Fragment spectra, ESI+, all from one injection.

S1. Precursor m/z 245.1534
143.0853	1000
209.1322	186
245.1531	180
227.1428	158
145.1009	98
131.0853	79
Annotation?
The ion is C16H21O2+. Observed at 4.1 min.
Peaks:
131.0853 C10H11+
143.0853 C11H11+
145.1009 C11H13+
209.1322 C16H17+
227.1428 C16H19O+
245.1531 precursor

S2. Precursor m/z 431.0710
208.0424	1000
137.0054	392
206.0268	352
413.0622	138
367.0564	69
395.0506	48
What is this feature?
C20H19N2O5S2+; most likely C20H18N2O5S2 as [M+H]+. No structure assigned. Observed at 5.0 min.
Peaks:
137.0054 C7H5OS+
206.0268 C10H8NO2S+
208.0424 C10H10NO2S+
367.0564 C19H15N2O2S2+
395.0506 C20H15N2O3S2+
413.0622 C20H17N2O4S2+

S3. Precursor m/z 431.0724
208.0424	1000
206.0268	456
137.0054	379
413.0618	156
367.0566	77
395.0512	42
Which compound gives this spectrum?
C20H19N2O5S2+; most likely C20H18N2O5S2 as [M+H]+. No structure assigned. Observed at 4.3 min.
Peaks:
137.0054 C7H5OS+
206.0268 C10H8NO2S+
208.0424 C10H10NO2S+
367.0566 C19H15N2O2S2+
395.0512 C20H15N2O3S2+
413.0618 C20H17N2O4S2+

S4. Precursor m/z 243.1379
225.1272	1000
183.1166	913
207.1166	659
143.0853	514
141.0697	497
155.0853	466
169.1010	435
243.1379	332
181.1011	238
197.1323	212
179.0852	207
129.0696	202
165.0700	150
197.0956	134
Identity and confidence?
The ion is C16H19O2+. Observed at 4.0 min.
Structure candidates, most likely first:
6-[2-[(E)-3-hydroxybut-1-enyl]phenyl]hex-5-enoic acid, CC(O)C=Cc1ccccc1C=CCCCC(=O)O as [M+H-H2O]+, p=0.38
O=C1CCC2(O1)C1CCC2Cc2ccccc2C1 as [M+H]+, p=0.04
O=C(O)CCC1(O)C2CCC1Cc1ccccc1C2 as [M+H-H2O]+, p=0.03
none of these, p=0.55
Peaks:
129.0696 C10H9+
141.0697 C11H9+
143.0853 C11H11+
155.0853 C12H11+
165.0700 C13H9+
169.1010 C13H13+
179.0852 C14H11+
181.1011 C14H13+
183.1166 C14H15+
197.0956 C14H13O+
197.1323 C15H17+
207.1166 C16H15+
225.1272 C16H17O+
243.1379 precursor

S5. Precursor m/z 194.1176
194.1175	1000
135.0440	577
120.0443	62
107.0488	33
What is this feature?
C11H16NO2+; most likely C11H15NO2 as [M+H]+. No structure assigned. Observed at 8.7 min.
Structure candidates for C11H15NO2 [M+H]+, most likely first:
CNC(C)Cc1cccc(C(=O)O)c1 (in silico), p=0.10
1,3-Benzodioxolylbutanamine, CCC(N)Cc1ccc2c(c1)OCO2, p=0.07
none of these, p=0.83
Peaks:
107.0488 C7H7O+
120.0443 C7H6NO+
135.0440 C8H7O2+
194.1175 precursor

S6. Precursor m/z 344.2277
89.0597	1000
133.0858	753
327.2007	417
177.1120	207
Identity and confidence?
heptaethylene glycol, OCCOCCOCCOCCOCCOCCOCCO; C14H30O8, [M+NH4]+. No standard was run. Class: Organooxygen compounds. Observed at 1.8 min.
Structure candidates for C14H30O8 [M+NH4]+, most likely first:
heptaethylene glycol, OCCOCCOCCOCCOCCOCCOCCO, p=0.96
none of these, p=0.04
Peaks:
89.0597 C4H9O2+ (piece *CCOCCO)
133.0858 C6H13O3+ (piece *CCOCCOCCO)
177.1120 C8H17O4+ (piece *CCOCCOCCOCCO)
327.2007 C14H31O8+

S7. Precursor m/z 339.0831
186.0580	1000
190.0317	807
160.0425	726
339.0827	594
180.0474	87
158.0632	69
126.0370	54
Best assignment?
Tentative: Pyochelin Methyl Ester (C15H18N2O3S2, [M+H]+), COC(=O)C1CSC(C2CSC(c3ccccc3O)=N2)N1C, or a close isomer. Class: Carboxylic acids and derivatives. Observed at 5.0 min.
Peaks:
126.0370 C6H8NS+
158.0632 C7H12NOS+
160.0425 C6H10NO2S+
180.0474 C9H10NOS+
186.0580 C8H12NO2S+
190.0317 C10H8NOS+
339.0827 precursor

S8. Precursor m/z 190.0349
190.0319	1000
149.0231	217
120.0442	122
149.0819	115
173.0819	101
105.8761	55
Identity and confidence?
Unknown. Observed at 5.5 min.

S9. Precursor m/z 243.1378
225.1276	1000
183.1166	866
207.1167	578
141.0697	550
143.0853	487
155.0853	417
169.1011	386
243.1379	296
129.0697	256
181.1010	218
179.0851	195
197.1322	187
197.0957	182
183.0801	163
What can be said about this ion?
The ion is C16H19O2+. Observed at 3.5 min.
Peaks:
129.0697 C10H9+
141.0697 C11H9+
143.0853 C11H11+
155.0853 C12H11+
169.1011 C13H13+
179.0851 C14H11+
181.1010 C14H13+
183.0801 C13H11O+
183.1166 C14H15+
197.0957 C14H13O+
197.1322 C15H17+
207.1167 C16H15+
225.1276 C16H17O+
243.1379 precursor

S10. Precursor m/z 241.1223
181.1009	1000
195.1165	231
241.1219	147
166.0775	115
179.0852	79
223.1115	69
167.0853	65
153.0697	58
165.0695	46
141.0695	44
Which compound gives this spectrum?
The ion is C16H17O2+. Observed at 4.6 min.
Peaks:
141.0695 C11H9+
153.0697 C12H9+
165.0695 C13H9+
166.0775 C13H10+•
167.0853 C13H11+
179.0852 C14H11+
181.1009 C14H13+
195.1165 C15H15+
223.1115 C16H15O+
241.1219 precursor

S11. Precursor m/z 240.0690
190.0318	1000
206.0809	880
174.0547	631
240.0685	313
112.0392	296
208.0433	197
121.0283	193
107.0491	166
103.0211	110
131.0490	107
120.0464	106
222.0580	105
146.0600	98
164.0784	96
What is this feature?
C11H14NO3S+; most likely C11H13NO3S as [M+H]+. No structure assigned. Observed at 3.8 min.
Peaks:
103.0211 C4H7OS+
107.0491 C7H7O+
112.0392 C5H6NO2+
121.0283 C7H5O2+
131.0490 C9H7O+
146.0600 C9H8NO+
174.0547 C10H8NO2+
190.0318 C10H8NOS+
206.0809 C11H12NO3+
208.0433 C10H10NO2S+
222.0580 C11H12NO2S+
240.0685 precursor

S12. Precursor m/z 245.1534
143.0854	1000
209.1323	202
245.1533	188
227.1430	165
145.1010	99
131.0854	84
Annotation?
The ion is C16H21O2+. Observed at 4.8 min.
Peaks:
131.0854 C10H11+
143.0854 C11H11+
145.1010 C11H13+
209.1323 C16H17+
227.1430 C16H19O+
245.1533 precursor

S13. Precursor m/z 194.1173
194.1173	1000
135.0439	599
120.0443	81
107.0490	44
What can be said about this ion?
C11H16NO2+; most likely C11H15NO2 as [M+H]+. No structure assigned. Observed at 3.6 min.
Structure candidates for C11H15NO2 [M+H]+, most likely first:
CNC(C)Cc1cccc(C(=O)O)c1 (in silico), p=0.07
1,3-Benzodioxolylbutanamine, CCC(N)Cc1ccc2c(c1)OCO2, p=0.07
none of these, p=0.86
Peaks:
107.0490 C7H7O+
120.0443 C7H6NO+
135.0439 C8H7O2+
194.1173 precursor

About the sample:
Organism: Pseudomonas
Acquired on: Q Exactive
Preparation in this study: Crude Pseudomonas extract fractionated by SPE (20-100%) and numbered chromatographic fractions; LC-MS/MS on a Q Exactive.
Fraction: 18
Project: Fractions Pseudomonas
MassIVE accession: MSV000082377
